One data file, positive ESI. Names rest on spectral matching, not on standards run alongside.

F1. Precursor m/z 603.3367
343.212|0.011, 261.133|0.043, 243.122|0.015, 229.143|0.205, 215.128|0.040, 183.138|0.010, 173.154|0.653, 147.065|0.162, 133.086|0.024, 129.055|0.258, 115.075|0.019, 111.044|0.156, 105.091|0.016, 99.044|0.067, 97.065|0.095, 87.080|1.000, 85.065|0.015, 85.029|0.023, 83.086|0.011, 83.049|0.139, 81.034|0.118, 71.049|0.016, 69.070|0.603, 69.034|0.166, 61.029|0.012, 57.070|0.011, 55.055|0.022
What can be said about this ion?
C30H54O14, [M+H-2H2O]+, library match (level 2). SMILES O(C(=O)C(O)C(C)CC)C(C(=O)OC(C(=O)OC(C(=O)OCC(O)C(O)C(O)C(O)CO)C(C)CC)C(C)CC)C(C)CC. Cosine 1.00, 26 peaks. Observed at 622 s.
Peaks: 343.212: C18H31O6+ (*C(=O)C(OC(=O)C(OC(=O)C(O)C(C)CC)C(C)CC)C(C)CC) | 261.133: C12H21O6+ | 243.122: C12H19O5+ | 229.143: C12H21O4+ (*C(=O)C(OC(=O)C(O)C(C)CC)C(C)CC) | 215.128: C11H19O4+ | 183.138: C11H19O2+ | 173.154: C10H21O2+ | 147.065: C6H11O4+ | 133.086: C6H13O3+ (*OC(=O)C(O)C(C)CC) | 129.055: C6H9O3+ | 115.075: C6H11O2+ (*C(=O)C(O)C(C)CC) | 111.044: C6H7O2+ | 105.091: C5H13O2+ | 99.044: C5H7O2+ | 97.065: C6H9O+ | 87.080: C5H11O+ (*C(O)C(C)CC) | 85.065: C5H9O+ | 85.029: C4H5O2+ | 83.086: C6H11+ | 83.049: C5H7O+ | 81.034: C5H5O+ | 71.049: C4H7O+ | 69.070: C5H9+ | 69.034: C4H5O+ | 61.029: C2H5O2+ | 57.070: C4H9+ (*C(C)CC) | 55.055: C4H7+

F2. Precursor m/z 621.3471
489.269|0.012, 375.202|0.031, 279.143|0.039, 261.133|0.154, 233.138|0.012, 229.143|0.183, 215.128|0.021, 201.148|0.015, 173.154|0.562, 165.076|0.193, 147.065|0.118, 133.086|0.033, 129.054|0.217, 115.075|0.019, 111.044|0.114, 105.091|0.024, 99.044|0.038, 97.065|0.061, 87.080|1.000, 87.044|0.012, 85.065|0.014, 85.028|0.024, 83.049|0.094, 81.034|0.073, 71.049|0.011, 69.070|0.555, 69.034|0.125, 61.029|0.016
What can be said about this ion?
Ion formula C30H53O13+; adduct and structure open. Class: Peptidomimetics. Estimated probability 0.99. Observed at 622 s.
Peaks: 261.133: C12H21O6+ | 229.143: C12H21O4+ | 173.154: C10H21O2+ | 165.076: C6H13O5+ | 147.065: C6H11O4+ | 129.054: C6H9O3+ | 111.044: C6H7O2+ | 97.065: C6H9O+ | 87.080: C5H11O+ | 83.049: C5H7O+ | 81.034: C5H5O+ | 69.070: C5H9+ | 69.034: C4H5O+
Possible structures for C30H54O14 [M+H-H2O]+ (probability): CCC(C)C(O)C(=O)OC(C(=O)OC(C(=O)OC(C(=O)OCC(O)C(O)C(O)C(O)CO)C(C)CC)C(C)CC)C(C)CC: 0.30 | other: 0.70

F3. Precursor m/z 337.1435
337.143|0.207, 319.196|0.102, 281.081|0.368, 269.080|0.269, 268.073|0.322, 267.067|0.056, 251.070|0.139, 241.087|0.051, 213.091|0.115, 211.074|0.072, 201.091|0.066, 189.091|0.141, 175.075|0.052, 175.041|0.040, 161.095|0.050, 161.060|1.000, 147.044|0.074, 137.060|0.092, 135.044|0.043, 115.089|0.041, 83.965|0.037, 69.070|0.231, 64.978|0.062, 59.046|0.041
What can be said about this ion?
Ion formula C21H21O4+; adduct and structure open. Estimated probability 0.99. Observed at 788 s.
Peaks: 337.143: C21H21O4+ precursor | 281.081: C17H13O4+ loss of C4H8 | 269.080: C16H13O4+ loss of C5H8 | 268.073: C16H12O4+• | 251.070: C16H11O3+ loss of C5H10O | 213.091: C14H13O2+ | 201.091: C13H13O2+ | 189.091: C12H13O2+ | 175.075: C11H11O2+ | 161.060: C10H9O2+ | 147.044: C9H7O2+ | 137.060: C8H9O2+ | 135.044: C8H7O2+ | 69.070: C5H9+

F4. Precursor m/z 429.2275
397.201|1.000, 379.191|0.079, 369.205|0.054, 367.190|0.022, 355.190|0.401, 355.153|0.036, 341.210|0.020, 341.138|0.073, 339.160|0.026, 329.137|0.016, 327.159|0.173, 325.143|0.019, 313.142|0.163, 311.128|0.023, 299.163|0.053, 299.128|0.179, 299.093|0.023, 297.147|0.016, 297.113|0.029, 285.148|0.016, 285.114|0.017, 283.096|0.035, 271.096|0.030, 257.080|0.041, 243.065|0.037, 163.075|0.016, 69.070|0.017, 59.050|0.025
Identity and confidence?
Ion C25H33O6+, likely [M+H]+ of C25H32O6; structure open. Estimated probability 0.98. Observed at 854 s.
Peaks: 397.201: C24H29O5+ loss of CH4O | 379.191: C24H27O4+ loss of CH6O2 | 369.205: C23H29O4+ loss of C2H4O2 | 355.190: C22H27O4+ loss of C3H6O2 | 341.138: C20H21O5+ loss of C5H12O | 327.159: C20H23O4+ | 313.142: C19H21O4+ | 299.163: C19H23O3+ | 299.128: C18H19O4+ | 257.080: C15H13O4+

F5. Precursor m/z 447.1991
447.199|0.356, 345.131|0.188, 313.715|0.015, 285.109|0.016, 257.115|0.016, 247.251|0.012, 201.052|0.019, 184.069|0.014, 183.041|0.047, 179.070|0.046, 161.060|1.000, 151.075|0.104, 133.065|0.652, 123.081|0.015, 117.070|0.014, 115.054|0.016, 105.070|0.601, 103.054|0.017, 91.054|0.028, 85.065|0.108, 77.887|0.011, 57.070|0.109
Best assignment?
Ion formula C22H32NaO8+; adduct and structure open. Estimated probability 1.00. Observed at 864 s.
Peaks: 447.199: C22H32NaO8+ precursor | 345.131: C17H22NaO6+ | 183.041: C10H8NaO2+ | 179.070: C10H11O3+ | 161.060: C10H9O2+ | 151.075: C9H11O2+ | 133.065: C9H9O+ | 105.070: C8H9+ | 85.065: C5H9O+ | 57.070: C4H9+

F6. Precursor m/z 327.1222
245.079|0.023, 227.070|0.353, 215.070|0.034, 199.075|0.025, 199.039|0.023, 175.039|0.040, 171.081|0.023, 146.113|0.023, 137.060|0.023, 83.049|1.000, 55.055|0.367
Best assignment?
Ion formula C19H19O5+; adduct and structure open. Estimated probability 0.99. Observed at 871 s.
Peaks: 227.070: C14H11O3+ | 83.049: C5H7O+ | 55.055: C4H7+
Possible structures for C19H20O6 [M+H-H2O]+ (probability): Lasepitin, CC=C(C)C(=O)OC1c2c(ccc3ccc(=O)oc23)OC(C)(C)C1O: 0.10 | Isolaserpitin, CC=C(C)C(=O)OC1C(O)c2c(ccc3ccc(=O)oc23)OC1(C)C: 0.04 | CC(C)=CC(=O)OC1C(O)c2c(ccc3ccc(=O)oc23)OC1(C)C: 0.03 | other: 0.83

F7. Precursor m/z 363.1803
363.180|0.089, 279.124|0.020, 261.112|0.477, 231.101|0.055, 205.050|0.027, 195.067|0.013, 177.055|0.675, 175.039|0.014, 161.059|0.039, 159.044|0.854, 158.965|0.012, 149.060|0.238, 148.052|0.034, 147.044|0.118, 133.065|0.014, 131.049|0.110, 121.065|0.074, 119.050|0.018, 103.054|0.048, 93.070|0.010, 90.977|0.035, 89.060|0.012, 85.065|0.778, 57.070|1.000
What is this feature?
Ion formula C20H27O6+; adduct and structure open. Estimated probability 1.00. Observed at 878 s.
Peaks: 363.180: C20H27O6+ precursor | 261.112: C15H17O4+ | 231.101: C14H15O3+ | 177.055: C10H9O3+ | 159.044: C10H7O2+ | 149.060: C9H9O2+ | 147.044: C9H7O2+ | 131.049: C9H7O+ | 121.065: C8H9O+ | 103.054: C8H7+ | 85.065: C5H9O+ | 57.070: C4H9+

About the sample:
MS platform: Q Exactive
Study design: A library of natural product samples arranged in multi-well plates was profiled by LC-MS/MS in positive mode on a Q Exactive for GNPS spectral library building. No treatment comparison is designed.
Preparation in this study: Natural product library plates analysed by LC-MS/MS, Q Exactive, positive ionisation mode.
Method: Q Exactive, positive mode
Material: natural product library plate
Study: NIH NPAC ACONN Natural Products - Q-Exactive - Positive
